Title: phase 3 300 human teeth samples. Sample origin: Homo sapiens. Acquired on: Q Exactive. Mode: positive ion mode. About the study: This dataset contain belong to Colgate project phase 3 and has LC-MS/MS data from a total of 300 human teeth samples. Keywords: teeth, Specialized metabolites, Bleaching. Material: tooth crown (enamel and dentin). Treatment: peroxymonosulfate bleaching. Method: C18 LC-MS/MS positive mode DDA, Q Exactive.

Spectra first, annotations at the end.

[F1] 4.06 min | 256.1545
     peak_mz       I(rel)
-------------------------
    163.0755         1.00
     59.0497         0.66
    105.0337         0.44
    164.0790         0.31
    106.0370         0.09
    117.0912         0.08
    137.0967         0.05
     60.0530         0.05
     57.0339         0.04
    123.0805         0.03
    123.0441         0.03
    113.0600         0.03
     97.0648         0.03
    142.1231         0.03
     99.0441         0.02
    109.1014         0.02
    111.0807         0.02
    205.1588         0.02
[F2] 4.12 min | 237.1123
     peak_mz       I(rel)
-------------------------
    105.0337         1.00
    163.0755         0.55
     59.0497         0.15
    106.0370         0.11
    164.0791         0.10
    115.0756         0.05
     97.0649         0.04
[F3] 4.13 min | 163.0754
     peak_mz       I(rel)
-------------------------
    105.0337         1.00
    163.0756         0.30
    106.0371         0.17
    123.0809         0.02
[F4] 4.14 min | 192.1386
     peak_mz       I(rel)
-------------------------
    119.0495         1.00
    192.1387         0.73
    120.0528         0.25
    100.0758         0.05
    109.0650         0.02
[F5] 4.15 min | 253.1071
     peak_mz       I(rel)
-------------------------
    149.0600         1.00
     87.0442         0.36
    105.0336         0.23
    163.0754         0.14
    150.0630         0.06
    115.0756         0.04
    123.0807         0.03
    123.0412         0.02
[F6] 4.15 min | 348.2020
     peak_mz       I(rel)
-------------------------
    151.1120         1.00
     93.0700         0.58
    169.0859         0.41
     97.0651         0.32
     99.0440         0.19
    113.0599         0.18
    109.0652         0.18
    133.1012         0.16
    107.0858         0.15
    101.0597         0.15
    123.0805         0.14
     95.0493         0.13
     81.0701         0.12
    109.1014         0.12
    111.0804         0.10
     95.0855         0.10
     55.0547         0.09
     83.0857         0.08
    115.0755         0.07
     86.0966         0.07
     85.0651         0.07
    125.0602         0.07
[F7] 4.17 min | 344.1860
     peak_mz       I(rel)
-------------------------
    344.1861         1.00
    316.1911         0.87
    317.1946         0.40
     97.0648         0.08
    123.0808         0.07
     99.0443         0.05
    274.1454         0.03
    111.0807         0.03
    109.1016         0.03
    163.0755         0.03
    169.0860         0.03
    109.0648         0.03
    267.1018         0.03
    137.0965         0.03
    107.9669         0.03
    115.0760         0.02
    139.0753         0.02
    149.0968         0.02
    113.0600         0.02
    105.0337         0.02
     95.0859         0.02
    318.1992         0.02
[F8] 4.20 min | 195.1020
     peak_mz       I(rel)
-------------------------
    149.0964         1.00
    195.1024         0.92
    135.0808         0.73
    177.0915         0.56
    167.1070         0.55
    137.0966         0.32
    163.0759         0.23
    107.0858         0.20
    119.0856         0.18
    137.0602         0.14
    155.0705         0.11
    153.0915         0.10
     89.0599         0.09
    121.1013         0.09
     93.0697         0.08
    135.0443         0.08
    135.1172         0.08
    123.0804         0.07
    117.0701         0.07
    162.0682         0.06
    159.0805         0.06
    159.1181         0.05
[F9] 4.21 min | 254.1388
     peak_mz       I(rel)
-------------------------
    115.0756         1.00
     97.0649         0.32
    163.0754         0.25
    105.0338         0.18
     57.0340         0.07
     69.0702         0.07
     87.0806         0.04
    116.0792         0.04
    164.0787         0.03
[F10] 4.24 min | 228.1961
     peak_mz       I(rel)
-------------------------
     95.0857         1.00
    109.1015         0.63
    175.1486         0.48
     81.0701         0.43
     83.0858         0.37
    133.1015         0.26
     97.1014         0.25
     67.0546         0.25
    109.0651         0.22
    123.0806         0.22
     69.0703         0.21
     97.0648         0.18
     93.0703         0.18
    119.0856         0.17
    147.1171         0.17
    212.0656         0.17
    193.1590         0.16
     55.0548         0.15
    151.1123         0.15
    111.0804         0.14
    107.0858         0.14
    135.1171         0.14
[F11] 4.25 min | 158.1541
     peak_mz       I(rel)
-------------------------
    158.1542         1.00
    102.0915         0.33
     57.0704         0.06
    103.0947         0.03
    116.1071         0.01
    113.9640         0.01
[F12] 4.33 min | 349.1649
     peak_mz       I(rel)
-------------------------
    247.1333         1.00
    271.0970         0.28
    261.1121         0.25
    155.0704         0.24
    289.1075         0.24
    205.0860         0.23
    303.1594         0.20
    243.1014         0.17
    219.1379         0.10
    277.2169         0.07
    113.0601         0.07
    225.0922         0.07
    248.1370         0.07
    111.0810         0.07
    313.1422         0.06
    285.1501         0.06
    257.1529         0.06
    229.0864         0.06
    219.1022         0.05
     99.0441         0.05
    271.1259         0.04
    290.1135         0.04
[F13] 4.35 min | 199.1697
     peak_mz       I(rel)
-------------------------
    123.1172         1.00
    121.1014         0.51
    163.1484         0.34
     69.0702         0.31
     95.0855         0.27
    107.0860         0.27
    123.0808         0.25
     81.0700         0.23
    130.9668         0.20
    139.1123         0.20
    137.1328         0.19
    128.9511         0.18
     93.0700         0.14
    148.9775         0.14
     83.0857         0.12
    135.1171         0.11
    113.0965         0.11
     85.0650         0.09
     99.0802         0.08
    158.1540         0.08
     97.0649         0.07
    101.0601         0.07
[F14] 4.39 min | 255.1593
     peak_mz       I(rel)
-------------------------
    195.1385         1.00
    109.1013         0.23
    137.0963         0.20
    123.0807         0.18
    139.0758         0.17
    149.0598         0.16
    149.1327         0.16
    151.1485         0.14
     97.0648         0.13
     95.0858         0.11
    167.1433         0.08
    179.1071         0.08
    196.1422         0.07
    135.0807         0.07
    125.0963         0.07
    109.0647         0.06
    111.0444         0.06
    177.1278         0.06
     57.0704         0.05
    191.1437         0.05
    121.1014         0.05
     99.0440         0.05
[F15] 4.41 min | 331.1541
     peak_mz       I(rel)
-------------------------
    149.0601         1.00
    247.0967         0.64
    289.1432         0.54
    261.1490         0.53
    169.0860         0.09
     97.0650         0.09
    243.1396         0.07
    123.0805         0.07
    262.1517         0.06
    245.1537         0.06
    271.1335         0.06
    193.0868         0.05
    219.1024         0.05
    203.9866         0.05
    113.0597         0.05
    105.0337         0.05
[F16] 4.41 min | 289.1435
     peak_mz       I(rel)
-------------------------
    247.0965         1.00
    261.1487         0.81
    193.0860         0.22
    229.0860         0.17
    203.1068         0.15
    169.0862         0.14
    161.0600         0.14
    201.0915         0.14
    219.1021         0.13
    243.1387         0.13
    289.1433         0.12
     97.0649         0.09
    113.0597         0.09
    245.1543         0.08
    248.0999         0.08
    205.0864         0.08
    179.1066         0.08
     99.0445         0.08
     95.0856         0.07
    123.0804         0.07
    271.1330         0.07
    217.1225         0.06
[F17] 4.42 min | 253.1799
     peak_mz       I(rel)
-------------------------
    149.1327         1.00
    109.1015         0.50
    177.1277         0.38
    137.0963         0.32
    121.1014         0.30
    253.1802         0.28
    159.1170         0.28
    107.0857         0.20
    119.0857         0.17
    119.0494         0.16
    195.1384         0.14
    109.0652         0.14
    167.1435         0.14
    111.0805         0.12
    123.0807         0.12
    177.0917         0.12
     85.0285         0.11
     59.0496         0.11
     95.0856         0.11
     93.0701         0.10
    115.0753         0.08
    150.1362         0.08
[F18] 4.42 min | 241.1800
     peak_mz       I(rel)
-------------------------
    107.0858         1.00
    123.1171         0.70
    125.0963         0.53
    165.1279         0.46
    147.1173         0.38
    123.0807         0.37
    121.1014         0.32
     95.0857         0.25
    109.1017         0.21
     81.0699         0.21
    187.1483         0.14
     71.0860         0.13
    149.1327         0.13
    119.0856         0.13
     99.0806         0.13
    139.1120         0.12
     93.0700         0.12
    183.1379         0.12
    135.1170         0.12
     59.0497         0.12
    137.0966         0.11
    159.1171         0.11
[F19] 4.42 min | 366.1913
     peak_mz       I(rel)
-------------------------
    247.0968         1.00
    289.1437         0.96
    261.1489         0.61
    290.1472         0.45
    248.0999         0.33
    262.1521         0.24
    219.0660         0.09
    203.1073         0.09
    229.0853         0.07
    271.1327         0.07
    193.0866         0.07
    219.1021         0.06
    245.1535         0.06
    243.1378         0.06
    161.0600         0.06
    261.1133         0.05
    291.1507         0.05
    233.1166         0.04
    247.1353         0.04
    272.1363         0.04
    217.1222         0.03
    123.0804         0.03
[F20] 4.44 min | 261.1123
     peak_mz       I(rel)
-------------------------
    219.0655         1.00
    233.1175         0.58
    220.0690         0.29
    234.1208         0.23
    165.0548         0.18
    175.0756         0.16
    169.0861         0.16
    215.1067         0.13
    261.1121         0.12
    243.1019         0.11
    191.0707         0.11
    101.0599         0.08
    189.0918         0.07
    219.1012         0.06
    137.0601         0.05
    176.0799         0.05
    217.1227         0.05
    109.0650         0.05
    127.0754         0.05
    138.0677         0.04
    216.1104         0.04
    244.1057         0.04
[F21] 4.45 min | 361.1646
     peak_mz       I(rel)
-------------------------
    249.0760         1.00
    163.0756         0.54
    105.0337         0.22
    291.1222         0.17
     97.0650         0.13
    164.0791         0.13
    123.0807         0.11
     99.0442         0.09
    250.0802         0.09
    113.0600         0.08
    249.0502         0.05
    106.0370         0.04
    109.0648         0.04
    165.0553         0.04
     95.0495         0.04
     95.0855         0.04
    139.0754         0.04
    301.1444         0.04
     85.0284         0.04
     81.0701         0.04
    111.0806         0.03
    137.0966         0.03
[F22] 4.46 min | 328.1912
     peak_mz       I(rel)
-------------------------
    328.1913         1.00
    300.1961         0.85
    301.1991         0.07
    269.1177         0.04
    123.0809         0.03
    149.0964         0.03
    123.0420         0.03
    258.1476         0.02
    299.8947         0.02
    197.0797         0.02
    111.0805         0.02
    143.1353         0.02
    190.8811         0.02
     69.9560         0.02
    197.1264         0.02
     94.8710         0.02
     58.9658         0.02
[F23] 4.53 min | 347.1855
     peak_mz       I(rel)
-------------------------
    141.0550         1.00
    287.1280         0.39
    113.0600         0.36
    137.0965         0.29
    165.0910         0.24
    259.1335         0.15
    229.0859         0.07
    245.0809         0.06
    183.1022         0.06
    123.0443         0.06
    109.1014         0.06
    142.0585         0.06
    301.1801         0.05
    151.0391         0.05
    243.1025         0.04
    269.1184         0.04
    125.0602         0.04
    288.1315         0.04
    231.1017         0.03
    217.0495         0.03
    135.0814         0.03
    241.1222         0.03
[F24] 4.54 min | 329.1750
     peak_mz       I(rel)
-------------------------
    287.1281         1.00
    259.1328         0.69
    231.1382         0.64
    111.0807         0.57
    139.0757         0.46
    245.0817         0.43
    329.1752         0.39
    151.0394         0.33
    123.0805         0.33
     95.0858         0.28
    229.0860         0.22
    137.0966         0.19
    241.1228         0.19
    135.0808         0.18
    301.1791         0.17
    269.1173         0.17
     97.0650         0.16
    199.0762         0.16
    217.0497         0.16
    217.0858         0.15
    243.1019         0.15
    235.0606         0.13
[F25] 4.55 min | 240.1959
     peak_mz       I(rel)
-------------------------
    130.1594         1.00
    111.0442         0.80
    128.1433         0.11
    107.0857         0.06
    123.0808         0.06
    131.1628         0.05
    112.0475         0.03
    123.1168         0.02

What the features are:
F1 (256.1545): Ion C13H22NO4+, likely [M+NH4]+ of C13H18O4; structure open. Likely class: Benzene and substituted derivatives.
Chance of each structure for C13H18O4 [M+NH4]+: 1-(2-hydroxypropoxy)propan-2-yl benzoate, CC(O)COCC(C)OC(=O)c1ccccc1: 0.13 | 1-(1-hydroxypropan-2-yloxy)propan-2-yl benzoate, CC(CO)OCC(C)OC(=O)c1ccccc1: 0.10 | 2-(2-hydroxypropoxy)propyl benzoate, CC(O)COC(C)COC(=O)c1ccccc1: 0.04 | 2-(1-hydroxypropan-2-yloxy)propyl benzoate, CC(CO)OC(C)COC(=O)c1ccccc1: 0.03 | none of these: 0.70
Peak formulas, by exact mass: 59.0497 = C3H7O+ loss of C10H15NO3 | 105.0337 = C7H5O+ loss of C6H17NO3 | 117.0912 = C6H13O2+ loss of C7H9NO2 | 137.0967 = C9H13O+ loss of C4H9NO3 | 163.0755 = C10H11O2+ loss of C3H11NO2
F2 (237.1123): Ion C13H17O4+, likely [M+H]+ of C13H16O4; structure open. Likely class: Benzene and substituted derivatives.
Peak formulas, by exact mass: 59.0497 = C3H7O+ loss of C10H10O3 | 105.0337 = C7H5O+ loss of C6H12O3 | 115.0756 = C6H11O2+ loss of C7H6O2 | 163.0755 = C10H11O2+ loss of C3H6O2
F3 (163.0754): Composition C10H11O2+; not identified further.
Chance of each structure for C10H10O2 [M+H]+: Benzoylacetone, CC(=O)CC(=O)c1ccccc1: 0.29 | Allyl benzoate, C=CCOC(=O)c1ccccc1: 0.10 | none of these: 0.61
Peak formulas, by exact mass: 105.0337 = C7H5O+ loss of C3H6O | 163.0756 = C10H11O2+ precursor
F4 (192.1386): Composition C12H18NO+; not identified further. Likely class: Benzene and substituted derivatives.
Peak formulas, by exact mass: 100.0758 = C5H10NO+ loss of C7H8 | 119.0495 = C8H7O+ loss of C4H11N | 192.1387 = C12H18NO+ precursor
F5 (253.1071): Ion C13H17O5+, likely [M+H]+ of C13H16O5; structure open. Likely class: Benzene and substituted derivatives. Estimated probability 0.97.
Peak formulas, by exact mass: 87.0442 = C4H7O2+ loss of C9H10O3 | 105.0336 = C7H5O+ loss of C6H12O4 | 149.0600 = C9H9O2+ loss of C4H8O3 | 163.0754 = C10H11O2+ loss of C3H6O3
F6 (348.2020): Ion C16H30NO7+, likely [M+NH4]+ of C16H26O7; structure open.
Peak formulas, by exact mass: 55.0547 = C4H7+ | 81.0701 = C6H9+ | 83.0857 = C6H11+ | 85.0651 = C5H9O+ | 93.0700 = C7H9+ | 95.0493 = C6H7O+ | 95.0855 = C7H11+ | 97.0651 = C6H9O+ | 99.0440 = C5H7O2+ | 101.0597 = C5H9O2+ | 107.0858 = C8H11+ | 109.0652 = C7H9O+ | 109.1014 = C8H13+ | 111.0804 = C7H11O+ | 113.0599 = C6H9O2+ | 115.0755 = C6H11O2+ | 125.0602 = C7H9O2+ | 133.1012 = C10H13+ | 151.1120 = C10H15O+ loss of C6H15NO6 | 169.0859 = C9H13O3+ loss of C7H17NO4
F7 (344.1860): Composition C20H26NO4+; not identified further. Estimated probability 0.97.
Peak formulas, by exact mass: 97.0648 = C6H9O+ | 99.0443 = C5H7O2+ | 316.1911 = C19H26NO3+ loss of CO | 344.1861 = C20H26NO4+ precursor
F8 (195.1020): Ion C11H15O3+, likely [M+H]+ of C11H14O3; structure open. Estimated probability 0.81.
Peak formulas, by exact mass: 93.0697 = C7H9+ loss of C4H6O3 | 107.0858 = C8H11+ loss of C3H4O3 | 117.0701 = C9H9+ loss of C2H6O3 | 119.0856 = C9H11+ loss of C2H4O3 | 121.1013 = C9H13+ loss of C2H2O3 | 135.0443 = C8H7O2+ loss of C3H8O | 135.0808 = C9H11O+ loss of C2H4O2 | 137.0602 = C8H9O2+ loss of C3H6O | 137.0966 = C9H13O+ loss of C2H2O2 | 149.0964 = C10H13O+ loss of CH2O2 | 153.0915 = C9H13O2+ loss of C2H2O | 155.0705 = C8H11O3+ loss of C3H4 | 159.0805 = C11H11O+ loss of 2 H2O | 163.0759 = C10H11O2+ loss of CH4O | 167.1070 = C10H15O2+ loss of CO | 177.0915 = C11H13O2+ loss of H2O | 195.1024 = C11H15O3+ precursor
F9 (254.1388): Ion C13H20NO4+, likely [M+NH4]+ of C13H16O4; structure open. Likely class: Benzene and substituted derivatives.
Peak formulas, by exact mass: 57.0340 = C3H5O+ loss of C10H15NO3 | 69.0702 = C5H9+ loss of C8H11NO4 | 87.0806 = C5H11O+ loss of C8H9NO3 | 97.0649 = C6H9O+ loss of C7H11NO3 | 105.0338 = C7H5O+ loss of C6H15NO3 | 115.0756 = C6H11O2+ loss of C7H9NO2 | 163.0754 = C10H11O2+ loss of C3H9NO2
F10 (228.1961): Composition C13H26NO2+; not identified further. Likely class: Fatty Acyls.
Peak formulas, by exact mass: 55.0548 = C4H7+ loss of C9H19NO2 | 67.0546 = C5H7+ loss of C8H19NO2 | 69.0703 = C5H9+ loss of C8H17NO2 | 81.0701 = C6H9+ loss of C7H17NO2 | 83.0858 = C6H11+ loss of C7H15NO2 | 93.0703 = C7H9+ loss of C6H17NO2 | 95.0857 = C7H11+ loss of C6H15NO2 | 97.0648 = C6H9O+ loss of C7H17NO | 97.1014 = C7H13+ loss of C6H13NO2 | 107.0858 = C8H11+ loss of C5H15NO2 | 109.0651 = C7H9O+ loss of C6H17NO | 109.1015 = C8H13+ loss of C5H13NO2 | 111.0804 = C7H11O+ loss of C6H15NO | 119.0856 = C9H11+ loss of C4H15NO2 | 133.1015 = C10H13+ loss of C3H13NO2 | 135.1171 = C10H15+ loss of C3H11NO2 | 147.1171 = C11H15+ loss of C2H11NO2 | 151.1123 = C10H15O+ loss of C3H11NO | 175.1486 = C13H19+ loss of 2 H2O + NH3 | 193.1590 = C13H21O+ loss of H2O + NH3
F11 (158.1541): Ion C9H20NO+, likely [M+H]+ of C9H19NO; structure open.
Peak formulas, by exact mass: 57.0704 = C4H9+ loss of C5H11NO | 102.0915 = C5H12NO+ loss of C4H8 | 158.1542 = C9H20NO+ precursor
F12 (349.1649): Ion C19H25O6+, likely [M+H]+ of C19H24O6; structure open. Estimated probability 0.93.
Chance of each structure for C19H24O6 [M+H]+: xanthanthusin E, CC(C)C1=C(O)C(C(=O)O)=C(C2(C)CCCC(C)(C)C2=O)C(=O)C1=O: 0.13 | none of these: 0.87
Peak formulas, by exact mass: 99.0441 = C5H7O2+ | 111.0810 = C7H11O+ | 113.0601 = C6H9O2+ | 155.0704 = C8H11O3+ loss of C11H14O3 | 205.0860 = C12H13O3+ loss of C7H12O3 | 219.1022 = C13H15O3+ loss of C6H10O3 | 219.1379 = C14H19O2+ loss of C5H6O4 | 229.0864 = C14H13O3+ loss of C5H12O3 | 243.1014 = C15H15O3+ loss of C4H10O3 | 247.1333 = C15H19O3+ loss of C4H6O3 | 257.1529 = C17H21O2+ loss of C2H4O4 | 261.1121 = C15H17O4+ loss of C4H8O2 | 271.0970 = C16H15O4+ loss of C3H10O2 | 285.1501 = C18H21O3+ loss of CH2O2 + H2O | 289.1075 = C16H17O5+ loss of C3H8O | 303.1594 = C18H23O4+ loss of CH2O2
F13 (199.1697): Ion C12H23O2+, likely [M+H]+ of C12H22O2; structure open. Estimated probability 1.00.
Peak formulas, by exact mass: 69.0702 = C5H9+ loss of C7H14O2 | 81.0700 = C6H9+ loss of C6H14O2 | 83.0857 = C6H11+ loss of C6H12O2 | 85.0650 = C5H9O+ loss of C7H14O | 93.0700 = C7H9+ loss of C5H14O2 | 95.0855 = C7H11+ loss of C5H12O2 | 97.0649 = C6H9O+ loss of C6H14O | 99.0802 = C6H11O+ loss of C6H12O | 101.0601 = C5H9O2+ loss of C7H14 | 107.0860 = C8H11+ loss of C4H12O2 | 113.0965 = C7H13O+ loss of C5H10O | 121.1014 = C9H13+ loss of C3H10O2 | 123.1172 = C9H15+ loss of C3H8O2 | 135.1171 = C10H15+ loss of C2H8O2 | 137.1328 = C10H17+ loss of C2H6O2 | 139.1123 = C9H15O+ loss of C3H8O | 163.1484 = C12H19+ loss of 2 H2O
F14 (255.1593): Ion C14H23O4+, likely [M+H]+ of C14H22O4; structure open. Estimated probability 0.97.
Peak formulas, by exact mass: 57.0704 = C4H9+ loss of C10H14O4 | 95.0858 = C7H11+ loss of C7H12O4 | 97.0648 = C6H9O+ loss of C8H14O3 | 99.0440 = C5H7O2+ loss of C9H16O2 | 109.0647 = C7H9O+ loss of C7H14O3 | 109.1013 = C8H13+ loss of C6H10O4 | 111.0444 = C6H7O2+ loss of C8H16O2 | 121.1014 = C9H13+ loss of C5H10O4 | 125.0963 = C8H13O+ loss of C6H10O3 | 135.0807 = C9H11O+ loss of C5H12O3 | 137.0963 = C9H13O+ loss of C5H10O3 | 139.0758 = C8H11O2+ loss of C6H12O2 | 149.1327 = C11H17+ loss of C3H6O4 | 151.1485 = C11H19+ loss of C3H4O4 | 167.1433 = C11H19O+ loss of C3H4O3 | 177.1278 = C12H17O+ loss of C2H6O3 | 179.1071 = C11H15O2+ loss of C3H8O2 | 191.1437 = C13H19O+ loss of CH2O2 + H2O | 195.1385 = C12H19O2+ loss of C2H4O2
F15 (331.1541): Composition C19H23O5+; not identified further. Estimated probability 0.99.
Peak formulas, by exact mass: 97.0650 = C6H9O+ | 105.0337 = C7H5O+ | 113.0597 = C6H9O2+ | 149.0601 = C9H9O2+ loss of C10H14O3 | 169.0860 = C9H13O3+ loss of C10H10O2 | 193.0868 = C11H13O3+ loss of C8H10O2 | 219.1024 = C13H15O3+ loss of C6H8O2 | 243.1396 = C16H19O2+ loss of C3H4O3 | 245.1537 = C16H21O2+ loss of C3H2O3 | 247.0967 = C14H15O4+ loss of C5H8O | 261.1490 = C16H21O3+ loss of C3H2O2 | 271.1335 = C17H19O3+ loss of C2H4O2 | 289.1432 = C17H21O4+ loss of C2H2O
F16 (289.1435): Composition C17H21O4+; not identified further.
Peak formulas, by exact mass: 95.0856 = C7H11+ loss of C10H10O4 | 97.0649 = C6H9O+ loss of C11H12O3 | 99.0445 = C5H7O2+ loss of C12H14O2 | 113.0597 = C6H9O2+ loss of C11H12O2 | 161.0600 = C10H9O2+ loss of C7H12O2 | 169.0862 = C9H13O3+ loss of C8H8O | 179.1066 = C11H15O2+ loss of C6H6O2 | 193.0860 = C11H13O3+ loss of C6H8O | 201.0915 = C13H13O2+ loss of C4H8O2 | 203.1068 = C13H15O2+ loss of C4H6O2 | 205.0864 = C12H13O3+ loss of C5H8O | 217.1225 = C14H17O2+ loss of C3H4O2 | 219.1021 = C13H15O3+ loss of C4H6O | 229.0860 = C14H13O3+ loss of C3H8O | 243.1387 = C16H19O2+ loss of CH2O2 | 245.1543 = C16H21O2+ loss of CO2 | 247.0965 = C14H15O4+ loss of C3H6 | 261.1487 = C16H21O3+ loss of CO | 271.1330 = C17H19O3+ loss of H2O | 289.1433 = C17H21O4+ precursor
F17 (253.1799): Ion C15H25O3+, likely [M+H]+ of C15H24O3; structure open. Estimated probability 0.88.
Peak formulas, by exact mass: 59.0496 = C3H7O+ loss of C12H18O2 | 85.0285 = C4H5O2+ loss of C11H20O | 93.0701 = C7H9+ loss of C8H16O3 | 95.0856 = C7H11+ loss of C8H14O3 | 107.0857 = C8H11+ loss of C7H14O3 | 109.0652 = C7H9O+ loss of C8H16O2 | 109.1015 = C8H13+ loss of C7H12O3 | 111.0805 = C7H11O+ loss of C8H14O2 | 115.0753 = C6H11O2+ loss of C9H14O | 119.0494 = C8H7O+ loss of C7H18O2 | 119.0857 = C9H11+ loss of C6H14O3 | 121.1014 = C9H13+ loss of C6H12O3 | 137.0963 = C9H13O+ loss of C6H12O2 | 149.1327 = C11H17+ loss of C4H8O3 | 159.1170 = C12H15+ loss of C3H10O3 | 167.1435 = C11H19O+ loss of C4H6O2 | 177.1277 = C12H17O+ loss of C3H8O2 | 195.1384 = C12H19O2+ loss of C3H6O | 253.1802 = C15H25O3+ precursor
F18 (241.1800): Composition C14H25O3+; not identified further. Estimated probability 1.00.
Peak formulas, by exact mass: 59.0497 = C3H7O+ loss of C11H18O2 | 71.0860 = C5H11+ loss of C9H14O3 | 81.0699 = C6H9+ loss of C8H16O3 | 93.0700 = C7H9+ loss of C7H16O3 | 95.0857 = C7H11+ loss of C7H14O3 | 99.0806 = C6H11O+ loss of C8H14O2 | 107.0858 = C8H11+ loss of C6H14O3 | 109.1017 = C8H13+ loss of C6H12O3 | 119.0856 = C9H11+ loss of C5H14O3 | 121.1014 = C9H13+ loss of C5H12O3 | 123.1171 = C9H15+ loss of C5H10O3 | 125.0963 = C8H13O+ loss of C6H12O2 | 135.1170 = C10H15+ loss of C4H10O3 | 137.0966 = C9H13O+ loss of C5H12O2 | 139.1120 = C9H15O+ loss of C5H10O2 | 147.1173 = C11H15+ loss of C3H10O3 | 149.1327 = C11H17+ loss of C3H8O3 | 159.1171 = C12H15+ loss of C2H10O3 | 165.1279 = C11H17O+ loss of C3H8O2 | 183.1379 = C11H19O2+ loss of C3H6O | 187.1483 = C14H19+ loss of 3 H2O
F19 (366.1913): Ion C19H28NO6+, likely [M+NH4]+ of C19H24O6; structure open.
Peak formulas, by exact mass: 161.0600 = C10H9O2+ | 193.0866 = C11H13O3+ loss of C8H15NO3 | 203.1073 = C13H15O2+ loss of C6H13NO4 | 219.0660 = C12H11O4+ loss of C7H17NO2 | 219.1021 = C13H15O3+ loss of C6H13NO3 | 233.1166 = C14H17O3+ loss of C5H11NO3 | 243.1378 = C16H19O2+ loss of C3H9NO4 | 245.1535 = C16H21O2+ loss of C3H7NO4 | 247.0968 = C14H15O4+ loss of C5H13NO2 | 261.1133 = C15H17O4+ loss of C4H11NO2 | 261.1489 = C16H21O3+ loss of C3H7NO3 | 271.1327 = C17H19O3+ loss of C2H9NO3 | 289.1437 = C17H21O4+ loss of C2H7NO2
F20 (261.1123): Composition C15H17O4+; not identified further.
Peak formulas, by exact mass: 101.0599 = C5H9O2+ loss of C10H8O2 | 109.0650 = C7H9O+ loss of C8H8O3 | 127.0754 = C7H11O2+ loss of C8H6O2 | 137.0601 = C8H9O2+ loss of C7H8O2 | 165.0548 = C9H9O3+ loss of C6H8O | 169.0861 = C9H13O3+ loss of C6H4O | 175.0756 = C11H11O2+ loss of C4H6O2 | 189.0918 = C12H13O2+ loss of C3H4O2 | 191.0707 = C11H11O3+ loss of C4H6O | 215.1067 = C14H15O2+ loss of CH2O2 | 217.1227 = C14H17O2+ loss of CO2 | 219.0655 = C12H11O4+ loss of C3H6 | 219.1012 = C13H15O3+ loss of C2H2O | 233.1175 = C14H17O3+ loss of CO | 243.1019 = C15H15O3+ loss of H2O | 261.1121 = C15H17O4+ precursor
F21 (361.1646): Composition C20H25O6+; not identified further. Estimated probability 1.00.
Peak formulas, by exact mass: 95.0495 = C6H7O+ | 97.0650 = C6H9O+ | 99.0442 = C5H7O2+ | 105.0337 = C7H5O+ | 109.0648 = C7H9O+ | 113.0600 = C6H9O2+ | 163.0756 = C10H11O2+ loss of C10H14O4 | 165.0553 = C9H9O3+ loss of C11H16O3 | 249.0760 = C13H13O5+ loss of C7H12O | 291.1222 = C16H19O5+ loss of C4H6O
F22 (328.1912): Composition C20H26NO3+; not identified further. Estimated probability 0.99.
Peak formulas, by exact mass: 269.1177 = C17H17O3+ loss of C3H9N | 300.1961 = C19H26NO2+ loss of CO | 328.1913 = C20H26NO3+ precursor
F23 (347.1855): Composition C20H27O5+; not identified further.
Peak formulas, by exact mass: 109.1014 = C8H13+ | 113.0600 = C6H9O2+ | 123.0443 = C7H7O2+ | 137.0965 = C9H13O+ | 141.0550 = C7H9O3+ | 151.0391 = C8H7O3+ loss of C12H20O2 | 165.0910 = C10H13O2+ loss of C10H14O3 | 183.1022 = C10H15O3+ loss of C10H12O2 | 229.0859 = C14H13O3+ loss of C6H14O2 | 243.1025 = C15H15O3+ loss of C5H12O2 | 245.0809 = C14H13O4+ loss of C6H14O | 259.1335 = C16H19O3+ loss of C4H8O2 | 269.1184 = C17H17O3+ loss of C3H10O2 | 287.1280 = C17H19O4+ loss of C3H8O | 301.1801 = C19H25O3+ loss of CH2O2
F24 (329.1750): Composition C20H25O4+; not identified further. Estimated probability 0.99.
Peak formulas, by exact mass: 95.0858 = C7H11+ | 97.0650 = C6H9O+ | 111.0807 = C7H11O+ | 135.0808 = C9H11O+ loss of C11H14O3 | 137.0966 = C9H13O+ loss of C11H12O3 | 139.0757 = C8H11O2+ loss of C12H14O2 | 151.0394 = C8H7O3+ loss of C12H18O | 199.0762 = C13H11O2+ loss of C7H14O2 | 217.0497 = C12H9O4+ loss of C8H16 | 217.0858 = C13H13O3+ loss of C7H12O | 229.0860 = C14H13O3+ loss of C6H12O | 231.1382 = C15H19O2+ loss of C5H6O2 | 241.1228 = C16H17O2+ loss of C4H8O2 | 243.1019 = C15H15O3+ loss of C5H10O | 245.0817 = C14H13O4+ loss of C6H12 | 259.1328 = C16H19O3+ loss of C4H6O | 269.1173 = C17H17O3+ loss of C3H8O | 287.1281 = C17H19O4+ loss of C3H6 | 301.1791 = C19H25O3+ loss of CO | 329.1752 = C20H25O4+ precursor
F25 (240.1959): Ion C14H26NO2+, likely [M+H]+ of C14H25NO2; structure open.
Chance of each structure for C14H25NO2 [M+H]+: [5-[(octylamino)methyl]furan-2-yl]methanol, CCCCCCCCNCc1ccc(CO)o1: 0.45 | [5-[(dibutylamino)methyl]furan-2-yl]methanol, CCCCN(CCCC)Cc1ccc(CO)o1: 0.24 | [5-[[bis(2-methylpropyl)amino]methyl]furan-2-yl]methanol, CC(C)CN(Cc1ccc(CO)o1)CC(C)C: 0.04 | none of these: 0.27
Peak formulas, by exact mass: 107.0857 = C8H11+ loss of C6H15NO2 | 111.0442 = C6H7O2+ loss of C8H19N | 128.1433 = C8H18N+ loss of C6H8O2 | 130.1594 = C8H20N+ loss of C6H6O2
